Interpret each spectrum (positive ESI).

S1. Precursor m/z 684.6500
95.0861   4% / 109.1013   2% / 119.0859   3% / 121.1014   3%
135.1172   2% / 167.0558   3% / 225.0427   5% / 239.0949   9%
252.2684   3% / 264.2684   16% [C18H34N+] / 265.2526   7% [C18H33O+] / 282.2791   47% [C18H36NO+]
285.0105   3% / 299.0609   3% / 300.2897   18% [C18H38NO2+] / 318.2999   3%
355.0695   12% / 356.0738   2% / 359.0285   22% / 360.0284   3%
384.3837   5% [C24H50NO2+] / 426.3947   2% / 429.0890   17% / 430.0913   3%
630.6213   5% [C42H80NO2+ (loss of 3 H2O)] / 648.6296   20% [C42H82NO3+ (loss of 2 H2O)] / 666.6395   100% [C42H84NO4+ (loss of H2O)] / 684.6492   11% [C42H86NO5+ precursor]
What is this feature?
Likely formula C42H85NO5 ([M+H]+, ion C42H86NO5+). Confidence 0.95. RT = 8.0 min

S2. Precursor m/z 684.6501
95.0859   2% / 167.0552   2% / 225.0428   3% / 239.0952   6%
252.2687   4% / 264.2685   19% [C18H34N+] / 265.2524   7% [C18H33O+] / 282.2791   47% [C18H36NO+]
285.0107   2% / 299.0606   3% / 300.2896   18% [C18H38NO2+] / 318.3002   2%
355.0699   10% / 359.0282   17% / 384.3845   5% [C24H50NO2+] / 429.0889   15%
430.0883   2% / 630.6170   5% [C42H80NO2+ (loss of 3 H2O)] / 648.6285   21% [C42H82NO3+ (loss of 2 H2O)] / 666.6393   100% [C42H84NO4+ (loss of H2O)]
684.6453   15% [C42H86NO5+ precursor]
Best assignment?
Likely formula C42H85NO5 ([M+H]+, ion C42H86NO5+). Confidence 0.96. RT = 8.4 min

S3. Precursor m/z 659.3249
109.1014   1% / 167.0314   2% [C6H8NaO4+] / 311.1465   8% [C14H24NaO6+] / 329.1571   33% [C14H26NaO7+]
353.1569   3% [C16H26NaO7+] / 371.1677   25% [C16H28NaO8+] / 518.3922   1% / 659.3250   100% [C30H52NaO14+ precursor]
Which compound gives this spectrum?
Likely formula C30H52O14 ([M+Na]+, ion C30H52NaO14+). Confidence 1.00. RT = 7.6 min

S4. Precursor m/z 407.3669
81.0705   11% [C6H9+] / 95.0860   19% [C7H11+] / 107.0859   8% [C8H11+] / 109.1016   13% [C8H13+]
121.1014   10% [C9H13+] / 123.1171   9% [C9H15+] / 133.1012   5% [C10H13+] / 135.1171   8% [C10H15+]
137.1324   15% [C10H17+] / 147.1169   6% [C11H15+] / 149.1326   23% [C11H17+] / 159.1169   4% [C12H15+]
161.1326   10% [C12H17+] / 163.1481   14% [C12H19+] / 169.0263   6% / 173.1328   9% [C13H17+]
175.1481   14% [C13H19+] / 177.1638   32% [C13H21+] / 187.1481   15% [C14H19+] / 189.1638   15% [C14H21+]
191.1796   16% [C14H23+] / 201.1635   13% [C15H21+] / 203.1797   19% [C15H23+] / 205.1949   6% [C15H25+]
215.1797   9% [C16H23+ (loss of C14H24)] / 217.1951   52% [C16H25+ (loss of C14H22)] / 227.1793   6% [C17H23+ (loss of C13H24)] / 229.1947   7% [C17H25+ (loss of C13H22)]
231.2115   7% [C17H27+ (loss of C13H20)] / 241.1956   6% [C18H25+ (loss of C12H22)] / 245.2267   14% [C18H29+ (loss of C12H18)] / 255.2101   6% [C19H27+ (loss of C11H20)]
257.2263   8% [C19H29+ (loss of C11H18)] / 269.2258   11% [C20H29+ (loss of C10H18)] / 283.2430   6% [C21H31+ (loss of C9H16)] / 407.3673   100% [C30H47+ precursor]
Which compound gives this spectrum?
Ion formula C30H47+; adduct and structure open. Confidence 0.96. RT = 6.8 min.
Possible structures for C30H50O2 [M+H-2H2O]+ (probability): Betulin, C=C(C)C1CCC2(CO)CCC3(C)C(CCC4C5(C)CCC(O)C(C)(C)C5CCC43C)C12 0.13; not listed 0.87

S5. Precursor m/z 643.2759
136.0761   2% / 138.0916   7% [C8H12NO+] / 166.0865   16% [C9H12NO2+] / 190.0506   3%
204.0657   14% [C11H10NO3+] / 269.1278   8% [C16H17N2O2+] / 273.1235   4% [C15H17N2O3+] / 285.1245   4%
287.1391   8% [C16H19N2O3+] / 297.1237   2% / 323.1015   3% / 325.1189   15% [C18H17N2O4+]
327.1342   4% / 335.1029   3% / 336.3252   3% / 336.3614   3%
337.1178   17% [C19H17N2O4+] / 355.1276   9% / 357.1450   17% [C19H21N2O5+] / 367.1300   6% [C20H19N2O5+]
369.1451   6% [C20H21N2O5+] / 399.1573   4% [C21H23N2O6+] / 403.1903   6% [C26H27O4+] / 416.1609   5% [C24H22N3O4+]
440.1583   3% / 446.1711   9% [C25H24N3O5+ (loss of C10H15NO3)] / 458.1713   37% [C26H24N3O5+ (loss of C9H15NO3)] / 488.1830   3%
490.1959   13% / 492.2144   4% [C27H30N3O6+ (loss of C8H9NO2)] / 520.2083   100% [C28H30N3O7+ (loss of C7H9NO)] / 521.2149   7%
522.2241   45% [C28H32N3O7+ (loss of C7H7NO)] / 569.2385   7% [C32H33N4O6+ (loss of C3H6O2)] / 593.2413   6% [C34H33N4O6+ (loss of CH6O2)] / 611.2501   31% [C34H35N4O7+ (loss of CH4O)]
Best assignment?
Likely formula C35H38N4O8 ([M+H]+, ion C35H39N4O8+). Likely class: Tetrapyrroles and derivatives. Confidence 0.98. RT = 6.0 min.
Possible structures for C35H38N4O8 [M+H]+ (probability): Ep-PxB-6, C=CC1=C(C)C(=Cc2[nH]c(C3c4[nH]c(Cc5[nH]c(C=O)c(C)c5CCO)c(C)c4C(=O)C3C(=O)OC)c(CCC(=O)O)c2C)NC1=O 0.20; not listed 0.80

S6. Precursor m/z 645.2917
136.0759   8% [C8H10NO+] / 138.0915   22% [C8H12NO+] / 166.0864   72% [C9H12NO2+] / 204.0658   26% [C11H10NO3+]
271.1446   12% [C16H19N2O2+] / 284.1157   10% [C16H16N2O3+•] / 285.1236   17% [C16H17N2O3+] / 299.1388   10% [C17H19N2O3+]
309.1230   34% [C18H17N2O3+] / 311.1030   9% [C17H15N2O4+] / 325.1183   37% [C18H17N2O4+] / 327.1340   100% [C18H19N2O4+]
337.1183   87% [C19H17N2O4+] / 339.1342   14% [C19H19N2O4+] / 357.1439   13% [C19H21N2O5+] / 359.1595   17% [C19H23N2O5+]
369.1444   37% [C20H21N2O5+] / 371.1603   25% [C20H23N2O5+] / 430.1766   27% [C25H24N3O4+] / 432.1907   33% [C25H26N3O4+]
448.1859   66% [C25H26N3O5+ (loss of C10H15NO3)] / 449.1946   60% / 450.2030   49% [C25H28N3O5+ (loss of C10H13NO3)] / 460.1867   71% [C26H26N3O5+ (loss of C9H15NO3)]
462.2034   12% [C26H28N3O5+ (loss of C9H13NO3)] / 474.2018   12% [C27H28N3O5+ (loss of C8H13NO3)] / 476.1833   24% [C26H26N3O6+ (loss of C9H15NO2)] / 477.1891   11%
478.1949   21% / 480.2128   29% [C26H30N3O6+ (loss of C9H11NO2)] / 490.1983   72% [C27H28N3O6+ (loss of C8H13NO2)] / 491.2054   31%
492.2132   70% [C27H30N3O6+ (loss of C8H11NO2)] / 522.2239   22% [C28H32N3O7+ (loss of C7H9NO)] / 523.2294   11% / 613.2657   68% [C34H37N4O7+ (loss of CH4O)]
What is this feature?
Likely formula C35H40N4O8 ([M+H]+, ion C35H41N4O8+). Likely class: Tetrapyrroles and derivatives. Confidence 0.99. RT = 6.3 min.
Possible structures for C35H40N4O8 [M+H]+ (probability): C=CC1=C(C)C(Cc2[nH]c(C3c4[nH]c(Cc5[nH]c(C=O)c(C)c5CCO)c(C)c4C(=O)C3C(=O)OC)c(CCC(=O)O)c2C)NC1=O 0.48; not listed 0.52

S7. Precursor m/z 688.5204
57.0707   23% [C4H9+] / 69.0705   3% [C5H9+] / 71.0862   22% [C5H11+] / 73.0655   9% [C4H9O+]
83.0861   3% [C6H11+] / 85.1017   19% [C6H13+] / 87.0446   9% [C4H7O2+] / 89.0602   100% [C4H9O2+]
97.1017   5% [C7H13+] / 99.1171   5% [C7H15+] / 107.0706   2% [C4H11O3+] / 111.1172   3% [C8H15+]
113.1327   2% [C8H17+] / 117.0912   10% [C6H13O2+] / 130.0865   3% / 131.0711   4% [C6H11O3+]
133.0860   66% [C6H13O3+] / 161.1175   2% [C8H17O3+] / 169.1952   3% [C12H25+] / 175.0966   2% [C8H15O4+]
177.1122   22% [C8H17O4+] / 184.0733   7% / 213.2207   3% [C14H29O+] / 221.1385   4% [C10H21O5+]
227.1281   3% / 257.2474   9% [C16H33O2+] / 301.2740   4% [C18H37O3+] / 397.2249   2%
671.4971   3% [C34H71O12+ (loss of NH3)] / 688.5264   4% [C34H74NO12+ precursor]
Identity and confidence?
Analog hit: Polidocanol | CCCCCCCCCCCCOCCOCCOCCOCCOCCOCCOCCOCCOCCO | [M+NH4]+ | delta +88.0524 | +C4H8O2. 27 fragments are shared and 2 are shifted. Formula C34H70O12, [M+NH4]+. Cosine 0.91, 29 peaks. RT = 7.7 min

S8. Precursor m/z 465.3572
55.0551   6% [C4H7+] / 57.0707   29% [C4H9+] / 69.0706   25% [C5H9+] / 71.0862   25% [C5H11+]
81.0705   8% [C6H9+] / 83.0861   25% [C6H11+] / 85.1018   16% [C6H13+] / 95.0859   8% [C7H11+]
97.1017   26% [C7H13+] / 109.1015   8% [C8H13+] / 111.1171   28% [C8H15+] / 123.1169   6% [C9H15+]
125.1329   13% [C9H17+] / 137.0597   6% [C8H9O2+] / 139.0390   20% [C7H7O3+] / 141.0546   31% [C7H9O3+]
153.0547   14% [C8H9O3+] / 165.0548   11% [C9H9O3+] / 167.0705   7% [C9H11O3+] / 169.0498   21% [C8H9O4+]
177.0545   6% [C10H9O3+] / 177.0911   5% [C11H13O2+] / 179.0702   14% [C10H11O3+] / 181.0499   14% [C9H9O4+]
183.0654   7% [C9H11O4+] / 205.0860   10% [C12H13O3+] / 219.1017   8% [C13H15O3+] / 233.1172   10% [C14H17O3+]
373.3104   6% [C25H41O2+ (loss of C3H8O3)] / 391.3206   9% [C25H43O3+ (loss of C3H6O2)] / 401.3410   13% [C27H45O2+ (loss of CH2O2 + H2O)] / 411.3265   6% [C28H43O2+ (loss of 3 H2O)]
419.3521   44% [C27H47O3+ (loss of CH2O2)] / 429.3362   39% [C28H45O3+ (loss of 2 H2O)] / 447.3470   100% [C28H47O4+ (loss of H2O)] / 465.3578   6% [C28H49O5+ precursor]
Annotation?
Ion formula C28H49O5+; adduct and structure open. Confidence 0.98. RT = 8.2 min

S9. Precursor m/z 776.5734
57.0707   21% [C4H9+] / 69.0707   2% / 71.0862   22% [C5H11+] / 73.0656   7% [C4H9O+]
81.0704   3% / 83.0862   2% / 85.1018   19% [C6H13+] / 87.0445   10% [C4H7O2+]
89.0603   100% [C4H9O2+] / 91.0763   2% / 97.1013   4% / 99.1173   5% [C7H15+]
111.1171   3% / 113.1327   3% / 117.0913   10% [C6H13O2+] / 131.0708   4%
133.0861   54% [C6H13O3+] / 145.1009   3% / 161.1172   2% / 177.1124   18% [C8H17O4+]
184.0734   29% [C9H12O4+•] / 185.0771   3% / 221.1387   4% [C10H21O5+] / 257.2482   3%
301.2744   4% / 746.0641   4%
Annotation?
Likely formula C38H78O14 ([M+NH4]+, ion C38H82NO14+). Likely class: Organooxygen compounds. Confidence 0.91. RT = 7.6 min.
Possible structures for C38H78O14 [M+NH4]+ (probability): CCCCCCCCCCCCOCCOCCOCCOCCOCCOCCOCCOCCOCCOCCOCCOCCOCCO 0.47; not listed 0.53

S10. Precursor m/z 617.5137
67.0549   10% [C5H7+] / 69.0705   10% [C5H9+] / 81.0705   24% [C6H9+] / 83.0861   14% [C6H11+]
93.0704   14% [C7H9+] / 95.0860   24% [C7H11+] / 97.1015   8% [C7H13+] / 105.0703   7% [C8H9+]
107.0859   17% [C8H11+] / 109.1015   18% [C8H13+] / 119.0858   11% [C9H11+] / 121.1014   24% [C9H13+]
123.1171   13% [C9H15+] / 131.0856   8% [C10H11+] / 133.1013   13% [C10H13+] / 135.1170   13% [C10H15+]
145.1012   13% [C11H13+] / 147.1169   9% [C11H15+] / 149.1326   10% [C11H17+] / 157.1012   10% [C12H13+]
159.1169   12% [C12H15+] / 163.1120   9% [C11H15O+] / 165.0912   7% [C10H13O2+] / 167.1066   22% [C10H15O2+]
173.1327   8% [C13H17+] / 181.1222   10% [C11H17O2+] / 221.1532   20% [C14H21O2+] / 233.1535   10% [C15H21O2+]
261.2218   10% [C18H29O+] / 335.2581   9% [C21H35O3+] / 337.2731   7% [C21H37O3+] / 339.2903   16% [C21H39O3+]
525.4684   8% [C36H61O2+ (loss of C3H8O3)] / 543.4773   8% [C36H63O3+ (loss of C3H6O2)] / 599.5018   18% [C39H67O4+ (loss of H2O)] / 617.5152   100% [C39H69O5+ precursor]
Best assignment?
Best ion formula, uncertain: C39H69O5+. Confidence 0.70. RT = 8.2 min

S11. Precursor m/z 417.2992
71.0497   38% [C4H7O+] / 81.0705   28% [C6H9+] / 85.0290   60% [C4H5O2+] / 95.0860   24% [C7H11+]
107.0861   13% [C8H11+] / 109.1014   48% [C8H13+] / 119.0858   25% [C9H11+] / 121.1015   25% [C9H13+]
123.1173   14% [C9H15+] / 129.0548   26% [C6H9O3+] / 133.1010   15% [C10H13+] / 135.1169   24% [C10H15+]
145.1013   17% [C11H13+] / 147.1169   24% [C11H15+] / 149.1325   24% [C11H17+] / 159.1171   24% [C12H15+]
161.1324   15% [C12H17+] / 163.1480   16% [C12H19+] / 173.1329   14% [C13H17+] / 175.1484   16% [C13H19+]
185.1323   13% [C14H17+] / 189.1641   12% [C14H21+] / 201.1642   13% [C15H21+] / 213.1637   13% [C16H21+]
215.1787   17% / 255.2101   13% [C19H27+ (loss of C7H14O4)] / 257.2265   32% [C19H29+ (loss of C7H12O4)] / 269.2259   44% [C20H29+ (loss of C6H12O4)]
271.2418   19% [C20H31+ (loss of C6H10O4)] / 281.2255   18% / 283.2414   15% [C21H31+ (loss of C5H10O4)] / 295.2426   13% [C22H31+ (loss of C4H10O4)]
363.2685   14% [C26H35O+ (loss of 3 H2O)] / 381.2805   18% [C26H37O2+ (loss of 2 H2O)] / 399.2909   33% [C26H39O3+ (loss of H2O)] / 417.3000   100% [C26H41O4+ precursor]
What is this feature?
Ion formula C26H41O4+; adduct and structure open. Confidence 0.99. RT = 5.9 min

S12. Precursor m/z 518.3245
60.0816   2% / 86.0970   7% [C5H12N+] / 104.1074   75% [C5H14NO+] / 184.0734   100%
500.3139   8% [C24H48NNaO6P+ (loss of H2O)] / 518.3237   23% [C24H50NNaO7P+ precursor]
Identity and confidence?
Ion formula C24H50NNaO7P+; adduct and structure open. Likely class: Glycerophospholipids. This ion alone may not settle the call. Confidence 0.95. RT = 7.6 min

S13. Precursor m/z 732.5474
57.0707   21% [C4H9+] / 69.0706   2% / 71.0862   21% [C5H11+] / 73.0655   9% [C4H9O+]
81.0707   2% / 83.0862   3% / 85.1017   18% [C6H13+] / 87.0447   9% [C4H7O2+]
89.0602   100% [C4H9O2+] / 97.1018   4% / 99.1172   6% [C7H15+] / 111.1173   3%
117.0914   11% [C6H13O2+] / 130.0865   3% / 131.0704   3% / 133.0860   55% [C6H13O3+]
169.1951   4% / 177.1123   19% [C8H17O4+] / 184.0736   29% [C9H12O4+•] / 221.1382   3%
257.2483   6% [C16H33O2+] / 301.2740   4% / 715.5228   2% / 732.5428   4% [C36H78NO13+ precursor]
Identity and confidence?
Likely formula C36H74O13 ([M+NH4]+, ion C36H78NO13+). Likely class: Organooxygen compounds. Confidence 0.92. RT = 7.6 min.
Possible structures for C36H74O13 [M+NH4]+ (probability): CCCCCCCCCCCCOCCOCCOCCOCCOCCOCCOCCOCCOCCOCCOCCOCCO 0.46; not listed 0.54

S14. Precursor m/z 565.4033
81.0704   10% [C6H9+] / 93.0704   11% [C7H9+] / 95.0860   17% [C7H11+] / 107.0859   13% [C8H11+]
109.1014   14% [C8H13+] / 119.0857   19% [C9H11+] / 121.1013   22% [C9H13+] / 131.0854   7% [C10H11+]
133.1011   17% [C10H13+] / 135.1170   15% [C10H15+] / 145.1012   18% [C11H13+] / 147.1171   10% [C11H15+]
157.1009   15% [C12H13+] / 159.1169   10% [C12H15+] / 161.1329   7% [C12H17+] / 165.0908   14% [C10H13O2+]
167.1064   13% [C10H15O2+] / 171.1163   12% [C13H15+] / 173.1328   13% [C13H17+] / 175.1484   11% [C13H19+]
185.1326   15% [C14H17+] / 187.1479   8% [C14H19+] / 197.1327   12% [C15H17+] / 199.1484   10% [C15H19+]
203.1429   10% [C14H19O+] / 209.1326   12% [C16H17+] / 211.1477   6% [C16H19+] / 213.1642   10% [C16H21+]
221.1534   56% [C14H21O2+] / 223.1484   8% [C17H19+] / 251.1800   6% [C19H23+] / 253.1950   7% [C19H25+]
263.1793   7% [C20H23+] / 277.1946   9% [C21H25+] / 547.3914   10% / 565.4035   100% [C40H53O2+ precursor]
Which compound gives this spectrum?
Ion formula C40H53O2+; adduct and structure open. Likely class: Prenol lipids. Confidence 0.99. RT = 7.9 min

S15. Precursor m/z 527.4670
55.0550   4% / 57.0707   12% [C4H9+] / 67.0550   8% [C5H7+] / 69.0706   13% [C5H9+]
71.0862   12% [C5H11+] / 81.0705   24% [C6H9+] / 83.0861   20% [C6H11+] / 85.1018   6% [C6H13+]
93.0704   4% / 95.0860   19% [C7H11+] / 97.0653   5% [C6H9O+] / 97.1016   20% [C7H13+]
107.0858   6% [C8H11+] / 109.1015   17% [C8H13+] / 111.0808   6% [C7H11O+] / 111.1173   8% [C8H15+]
115.0757   4% / 121.1014   15% [C9H13+] / 123.1171   17% [C9H15+] / 125.0962   8% [C8H13O+]
129.0912   4% / 135.1170   18% [C10H15+] / 137.1326   10% [C10H17+] / 139.1118   9% [C9H15O+]
149.1326   15% [C11H17+] / 153.1274   8% [C10H17O+] / 163.1481   11% [C12H19+] / 167.1432   5% [C11H19O+]
177.1636   4% / 181.1587   5% [C12H21O+] / 219.2107   38% [C16H27+] / 237.2213   100% [C16H29O+]
255.2318   19% [C16H31O2+] / 473.4358   17% [C32H57O2+ (loss of 3 H2O)] / 491.4462   24% [C32H59O3+ (loss of 2 H2O)] / 509.4572   7% [C32H61O4+ (loss of H2O)]
Best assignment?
Likely formula C32H62O5 ([M+H]+, ion C32H63O5+). Confidence 0.90. RT = 8.1 min.
Possible structures for C32H62O5 [M+H]+ (probability): 16-(16-hydroxyhexadecanoyloxy)hexadecanoic acid, O=C(O)CCCCCCCCCCCCCCCOC(=O)CCCCCCCCCCCCCCCO 0.31; 16-hydroxyhexadecanoyl 16-hydroxyhexadecanoate, O=C(CCCCCCCCCCCCCCCO)OC(=O)CCCCCCCCCCCCCCCO 0.05; not listed 0.64

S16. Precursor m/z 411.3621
57.0707   7% [C4H9+] / 69.0706   7% [C5H9+] / 71.0863   7% [C5H11+] / 81.0704   8% [C6H9+]
83.0862   18% [C6H11+] / 85.1017   7% [C6H13+] / 95.0859   15% [C7H11+] / 97.0655   4% [C6H9O+]
97.1016   4% [C7H13+] / 105.0702   4% [C8H9+] / 107.0857   6% [C8H11+] / 109.0648   4% [C7H9O+]
109.1014   9% [C8H13+] / 111.1171   4% [C8H15+] / 121.1014   4% [C9H13+] / 123.1169   5% [C9H15+]
131.0853   4% [C10H11+] / 133.1010   7% [C10H13+] / 135.1169   6% [C10H15+] / 137.1327   4% [C10H17+]
145.1010   6% [C11H13+] / 147.1167   6% [C11H15+] / 149.1326   4% [C11H17+] / 157.1015   13% [C12H13+]
159.1168   7% [C12H15+] / 161.1325   4% [C12H17+] / 163.1487   4% [C12H19+] / 171.1167   5% [C13H15+]
175.1117   16% [C12H15O+] / 189.1270   5% [C13H17O+] / 199.1479   4% [C15H19+] / 213.1644   4% [C16H21+ (loss of C13H26O)]
253.1946   6% [C19H25+ (loss of C10H22O)] / 353.3207   6% [C26H41+ (loss of C3H6O)] / 393.3520   22% [C29H45+ (loss of H2O)] / 411.3621   100% [C29H47O+ precursor]
Which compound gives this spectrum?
Ion formula C29H47O+; adduct and structure open. Likely class: Steroids and steroid derivatives. Confidence 1.00. RT = 7.4 min

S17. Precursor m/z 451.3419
57.0707   58% [C4H9+] / 69.0706   41% [C5H9+] / 71.0863   54% [C5H11+] / 81.0705   29% [C6H9+]
83.0861   48% [C6H11+] / 85.1017   30% [C6H13+] / 95.0861   37% [C7H11+] / 97.1016   45% [C7H13+]
109.1014   28% [C8H13+] / 111.1171   32% [C8H15+] / 169.0494   21% [C8H9O4+] / 177.0912   28% [C11H13O2+]
183.0654   33% [C9H11O4+] / 191.1066   34% [C12H15O2+] / 205.1227   28% [C13H17O2+] / 219.1034   21%
219.1380   22% [C14H19O2+] / 223.0970   34% [C12H15O4+] / 233.1532   30% [C15H21O2+] / 237.1125   22% [C13H17O4+]
241.1071   66% [C12H17O5+] / 247.1696   24% [C16H23O2+] / 255.1230   59% [C13H19O5+ (loss of C14H28)] / 261.1483   25%
269.1379   56% [C14H21O5+ (loss of C13H26)] / 283.1540   63% [C15H23O5+ (loss of C12H24)] / 297.1696   79% [C16H25O5+ (loss of C11H22)] / 311.1858   100% [C17H27O5+ (loss of C10H20)]
325.2014   87% [C18H29O5+ (loss of C9H18)] / 339.2171   70% [C19H31O5+ (loss of C8H16)] / 353.2330   57% [C20H33O5+ (loss of C7H14)] / 367.2485   40% [C21H35O5+ (loss of C6H12)]
381.2637   41% [C22H37O5+ (loss of C5H10)] / 395.2805   35% [C23H39O5+ (loss of C4H8)] / 433.3302   21% [C27H45O4+ (loss of H2O)] / 451.3398   37% [C27H47O5+ precursor]
Best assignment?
Best ion formula, uncertain: C27H47O5+. Confidence 0.77. RT = 7.8 min

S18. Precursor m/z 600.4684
57.0707   21% [C4H9+] / 69.0706   3% [C5H9+] / 71.0862   21% [C5H11+] / 73.0654   7% [C4H9O+]
83.0862   3% [C6H11+] / 85.1017   17% [C6H13+] / 87.0447   6% [C4H7O2+] / 89.0602   100% [C4H9O2+]
93.0704   3% / 95.0859   3% / 97.1016   5% [C7H13+] / 99.1173   4% [C7H15+]
107.0859   5% / 109.1015   4% / 111.1172   3% [C8H15+] / 113.1328   3% [C8H17+]
117.0912   8% [C6H13O2+] / 119.0857   4% / 121.1014   5% / 133.0860   64% [C6H13O3+]
145.1010   5% / 157.1012   5% / 159.1166   4% / 169.1951   4% [C12H25+]
171.1170   4% / 173.1327   3% / 177.1122   22% [C8H17O4+] / 197.1325   3%
213.2215   3% [C14H29O+] / 221.1360   4% / 255.1747   4% / 257.2476   7% [C16H33O2+]
301.2732   5% [C18H37O3+] / 355.1884   4% / 415.2532   3% [C18H39O10+ (loss of C12H27N)] / 583.4415   6% [C30H63O10+ (loss of NH3)]
Identity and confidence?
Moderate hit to Polidocanol, CCCCCCCCCCCCOCCOCCOCCOCCOCCOCCOCCOCCOCCO; C30H62O10 as [M+NH4]+. The formula is firmer than the structure. Chain isomers are possible. Class: Organic oxygen compounds > Organooxygen compounds. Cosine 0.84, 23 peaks. RT = 7.8 min

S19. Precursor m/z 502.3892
69.0705   8% [C5H9+] / 81.0705   45% [C6H9+] / 93.0704   53% [C7H9+] / 95.0860   43% [C7H11+]
105.0702   31% [C8H9+] / 107.0859   40% [C8H11+] / 109.0651   18% [C7H9O+] / 109.1015   32% [C8H13+]
111.0806   11% [C7H11O+] / 113.0963   7% [C7H13O+] / 119.0857   100% [C9H11+] / 121.1014   39% [C9H13+]
123.1172   16% [C9H15+] / 131.0857   12% [C10H11+] / 133.1014   28% [C10H13+] / 135.1169   42% [C10H15+]
137.0963   10% [C9H13O+] / 145.1012   33% [C11H13+] / 147.1167   30% [C11H15+] / 149.0959   10% [C10H13O+]
149.1326   45% [C11H17+] / 157.1010   12% [C12H13+] / 159.1169   38% [C12H15+] / 161.1326   27% [C12H17+]
163.1483   13% [C12H19+] / 171.1169   10% [C13H15+] / 173.1324   17% [C13H17+] / 175.1481   12% [C13H19+]
185.1324   9% [C14H17+] / 187.1485   22% [C14H19+] / 189.1638   11% [C14H21+] / 199.1481   10% [C15H19+]
201.1631   12% / 203.1794   14% [C15H23+] / 213.1635   9% [C16H21+] / 227.1787   7%
Best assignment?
Ion formula C31H52NO4+; adduct and structure open. Confidence 0.99. RT = 7.9 min

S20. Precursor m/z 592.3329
95.9457   2% / 103.0393   15% [C4H7O3+] / 117.1499   2% / 128.8436   2%
147.0651   5% [C6H11O4+] / 168.8611   2% / 177.0917   3% / 191.1432   3%
207.1030   2% / 241.1074   5% [C12H17O5+] / 243.1378   2% / 253.1069   14% [C13H17O5+]
261.1469   3% / 267.1228   30% [C14H19O5+] / 307.1538   66% [C17H23O5+] / 309.1684   5%
323.1844   5% [C18H27O5+] / 325.1651   8% [C17H25O6+] / 336.3225   5% / 336.3577   5%
336.4087   3% / 337.2009   100% [C19H29O5+] / 377.2339   13% / 394.9932   3%
493.7269   3% / 559.9172   3%
What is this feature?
Likely formula C28H46O12 ([M+NH4]+, ion C28H50NO12+). Confidence 0.93. RT = 5.7 min

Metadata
Study organism: Viridiplantae
Mass spectrometer: Orbitrap Fusion
Study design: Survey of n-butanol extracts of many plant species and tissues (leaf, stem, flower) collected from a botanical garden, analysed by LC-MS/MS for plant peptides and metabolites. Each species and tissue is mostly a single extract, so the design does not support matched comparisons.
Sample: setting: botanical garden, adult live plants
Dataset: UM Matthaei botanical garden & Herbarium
Keywords: Plant peptides
Repository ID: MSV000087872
